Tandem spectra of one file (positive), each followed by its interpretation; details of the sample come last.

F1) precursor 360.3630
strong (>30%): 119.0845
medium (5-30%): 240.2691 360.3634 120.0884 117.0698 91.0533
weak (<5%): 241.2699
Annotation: Composition C25H46N+; not identified further. Likely class: Benzene and substituted derivatives. Confidence 0.99. tR 479 s.
Peaks: 91.0533 C7H7+; 117.0698 C9H9+; 119.0845 C9H11+; 360.3634 C25H46N+ (precursor)

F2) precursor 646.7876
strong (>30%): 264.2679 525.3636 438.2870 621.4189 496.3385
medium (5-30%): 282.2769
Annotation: No confident match or formula. tR 690 s.

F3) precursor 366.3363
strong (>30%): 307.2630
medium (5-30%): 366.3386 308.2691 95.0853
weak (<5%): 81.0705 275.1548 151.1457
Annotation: C23H44NO2+; most likely C23H44NO2 as [M]+. No structure assigned. Confidence 0.91. tR 448 s.
Peaks: 95.0853 C7H11+; 307.2630 C20H35O2+ (C3H9N lost); 366.3386 C23H44NO2+ (precursor)

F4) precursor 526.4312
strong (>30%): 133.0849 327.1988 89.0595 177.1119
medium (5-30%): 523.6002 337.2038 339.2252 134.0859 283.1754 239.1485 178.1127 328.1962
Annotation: C27H60NO8+; most likely C27H56O8 as [M+NH4]+. No structure assigned. Likely class: Organooxygen compounds. Confidence 0.95. tR 489 s.
Ranked candidates for C27H56O8 [M+NH4]+: 0.19 CCCCCCCCCCCCCOCCOCCOCCOCCOCCOCCOCCO; 0.10 CCCCCCCCCCCC(C)OCCOCCOCCOCCOCCOCCOCCO (in silico); 0.71 something else
Peaks: 239.1485 C10H23O6+; 327.1988 C14H31O8+ (C13H29N lost); 328.1962 C13H30NO8+ (C14H30 lost)

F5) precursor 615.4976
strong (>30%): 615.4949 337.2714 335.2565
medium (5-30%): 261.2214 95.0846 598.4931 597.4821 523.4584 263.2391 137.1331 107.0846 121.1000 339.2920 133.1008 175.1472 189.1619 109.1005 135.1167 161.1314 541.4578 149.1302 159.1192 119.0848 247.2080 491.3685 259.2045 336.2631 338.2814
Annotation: Best ion formula, uncertain: C39H67O5+. tR 597 s.
Peaks: 95.0846 C7H11+; 107.0846 C8H11+; 109.1005 C8H13+; 119.0848 C9H11+; 121.1000 C9H13+; 133.1008 C10H13+; 135.1167 C10H15+; 161.1314 C12H17+; 175.1472 C13H19+; 189.1619 C14H21+; 259.2045 C18H27O+; 261.2214 C18H29O+; 335.2565 C21H35O3+; 336.2631 C21H36O3+•; 337.2714 C21H37O3+; 491.3685 C30H51O5+ (C9H16 lost); 541.4578 C36H61O3+ (C3H6O2 lost); 597.4821 C39H65O4+ (H2O lost); 598.4931 C39H66O4+•; 615.4949 C39H67O5+ (precursor)

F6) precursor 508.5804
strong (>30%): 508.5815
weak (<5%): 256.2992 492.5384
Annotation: Composition C35H74N+; not identified further. Likely class: Organonitrogen compounds. Confidence 0.95. tR 666 s.
Peaks: 256.2992 C17H38N+; 508.5815 C35H74N+ (precursor)

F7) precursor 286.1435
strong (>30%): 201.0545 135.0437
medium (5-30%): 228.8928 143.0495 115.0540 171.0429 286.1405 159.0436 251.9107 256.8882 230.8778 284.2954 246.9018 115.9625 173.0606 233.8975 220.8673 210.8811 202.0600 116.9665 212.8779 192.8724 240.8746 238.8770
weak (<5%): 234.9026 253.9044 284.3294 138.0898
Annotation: Composition C17H20NO3+; not identified further. Likely class: Benzodioxoles. Confidence 1.00. tR 643 s.
Peaks: 115.0540 C9H7+ (C8H13NO3 lost); 135.0437 C8H7O2+ (C9H13NO lost); 138.0898 C8H12NO+ (C9H8O2 lost); 159.0436 C10H7O2+ (C7H13NO lost); 171.0429 C11H7O2+ (C6H13NO lost); 201.0545 C12H9O3+ (C5H11N lost); 286.1405 C17H20NO3+ (precursor)

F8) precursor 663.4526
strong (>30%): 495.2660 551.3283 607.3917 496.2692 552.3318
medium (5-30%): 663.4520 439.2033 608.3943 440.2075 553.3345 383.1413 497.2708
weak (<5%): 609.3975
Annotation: Tris(2,4-di-tert-butylphenyl)phosphate, C42H63O4P, [M+H]+, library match (level 2). SMILES CC(C)(C)c1ccc(OP(=O)(Oc2ccc(C(C)(C)C)cc2C(C)(C)C)Oc2ccc(C(C)(C)C)cc2C(C)(C)C)c(C(C)(C)C)c1. Class: Organic acids and derivatives > Organic phosphoric acids and derivatives. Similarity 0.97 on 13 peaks. tR 709 s.
Peaks: 439.2033 C26H32O4P+; 495.2660 C30H40O4P+ (C12H24 lost); 551.3283 C34H48O4P+ (C8H16 lost); 663.4520 C42H64O4P+ (precursor)

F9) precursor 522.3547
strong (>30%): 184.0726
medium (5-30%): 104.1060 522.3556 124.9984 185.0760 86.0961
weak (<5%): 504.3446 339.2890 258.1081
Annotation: LPC 18:1, C26H52NO7P, [M+H]+; lysophosphatidylcholine by its class-specific fragments. tR 433 s.
Peaks: 86.0961 C5H12N+; 104.1060 C5H14NO+; 124.9984 C2H6O4P+; 184.0726 C5H15NO4P+; 339.2890 C21H39O3+ (C5H14NO4P lost); 504.3446 C26H51NO6P+ (H2O lost); 522.3556 C26H53NO7P+ (precursor)

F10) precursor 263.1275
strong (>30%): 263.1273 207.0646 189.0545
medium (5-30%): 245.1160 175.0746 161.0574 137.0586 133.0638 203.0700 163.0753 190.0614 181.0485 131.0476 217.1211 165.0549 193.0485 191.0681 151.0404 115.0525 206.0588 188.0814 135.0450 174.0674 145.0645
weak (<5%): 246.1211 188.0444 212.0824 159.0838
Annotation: Composition C15H19O4+; not identified further. Confidence 0.99. tR 454 s.
Peaks: 131.0476 C9H7O+ (C6H12O3 lost); 133.0638 C9H9O+ (C6H10O3 lost); 137.0586 C8H9O2+ (C7H10O2 lost); 145.0645 C10H9O+ (C5H10O3 lost); 163.0753 C10H11O2+ (C5H8O2 lost); 174.0674 C11H10O2+•; 175.0746 C11H11O2+ (C4H8O2 lost); 181.0485 C9H9O4+ (C6H10 lost); 188.0814 C12H12O2+•; 189.0545 C11H9O3+ (C4H10O lost); 190.0614 C11H10O3+•; 191.0681 C11H11O3+ (C4H8O lost); 193.0485 C10H9O4+ (C5H10 lost); 203.0700 C12H11O3+ (C3H8O lost); 207.0646 C11H11O4+ (C4H8 lost); 212.0824 C14H12O2+•; 217.1211 C14H17O2+ (CH2O2 lost); 245.1160 C15H17O3+ (H2O lost); 263.1273 C15H19O4+ (precursor)

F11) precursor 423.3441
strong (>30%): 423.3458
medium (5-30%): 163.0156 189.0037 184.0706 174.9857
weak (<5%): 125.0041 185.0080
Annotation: Unknown. tR 551 s.

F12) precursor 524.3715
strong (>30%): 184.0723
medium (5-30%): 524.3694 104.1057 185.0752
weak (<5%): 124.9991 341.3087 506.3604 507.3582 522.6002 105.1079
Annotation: LPC 18:0, C26H54NO7P, [M+H]+; lysophosphatidylcholine by its class-specific fragments. tR 461 s.
Peaks: 104.1057 C5H14NO+; 124.9991 C2H6O4P+; 184.0723 C5H15NO4P+; 524.3694 C26H55NO7P+ (precursor)

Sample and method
Source given for the study: food metagenome
MS platform: maXis
Preparation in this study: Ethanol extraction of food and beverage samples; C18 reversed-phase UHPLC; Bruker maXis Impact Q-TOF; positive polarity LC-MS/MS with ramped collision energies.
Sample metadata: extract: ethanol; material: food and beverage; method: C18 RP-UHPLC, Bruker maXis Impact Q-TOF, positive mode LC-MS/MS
Title: Global Foodomics dataset 3500
